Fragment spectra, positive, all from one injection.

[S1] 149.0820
66.034:177 = C4H4N+,67.030:442 = C3H3N2+,68.050:228 = C4H6N+,107.061:654 = C6H7N2+,108.057:179 = C5H6N3+,108.069:314 = C6H8N2+•,110.072:126 = C5H8N3+,111.079:207,122.071:310 = C6H8N3+,149.082:999 = C7H9N4+ precursor
Annotation: Composition C7H9N4+; not identified further. (p = 0.99). Observed at 3.9 min.

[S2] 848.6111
60.081:64 = C3H10N+,71.073:34,86.097:328 = C5H12N+,98.984:34,104.107:24,125.000:221 = C2H6O4P+,184.073:999,185.077:43
Annotation: Composition C49H87NO8P+; not identified further. Likely class: Glycerophospholipids. (p = 0.99). Observed at 3.9 min.

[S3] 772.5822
60.081:59 = C3H10N+,67.055:39,71.074:33,81.070:34,86.097:308 = C5H12N+,91.055:43 = C7H7+,125.000:200 = C2H6O4P+,184.073:999,185.077:50,385.273:72
Annotation: Composition C43H83NO8P+; not identified further. Likely class: Glycerophospholipids. (p = 0.99). Observed at 3.9 min.

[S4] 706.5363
60.081:62 = C3H10N+,71.074:29,86.097:282 = C5H12N+,87.100:30,98.984:28,104.107:25,125.000:201 = C2H6O4P+,184.073:999,185.077:101
Annotation: Level 3: PC 30:0 | C38H76NO8P | [M+H]+. Sum composition; the individual chains are not resolved. Observed at 3.9 min.

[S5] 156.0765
67.055:839 = C5H7+,69.070:604 = C5H9+,95.086:840,97.065:550,98.048:999,112.087:930 = C5H10N3+,114.066:759 = C4H8N3O+,115.964:805,139.074:816 = C6H9N3O+•,154.097:593
Annotation: Composition C6H10N3O2+; not identified further. (p = 0.90). Observed at 4.0 min.
Candidates for C6H9N3O2 [M+H]+, with the chance of each: histidine, NC(Cc1c[nH]cn1)C(=O)O: 12% | something else: 88%

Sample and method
Species: Mus musculus
Instrument: Q Exactive
Method: C8 column, positive mode, Q Exactive
Latitude and longitude as deposited: 35.19 N, 97.44 W
Extract: methanol-water (1:1)
Material: heart slices
Study: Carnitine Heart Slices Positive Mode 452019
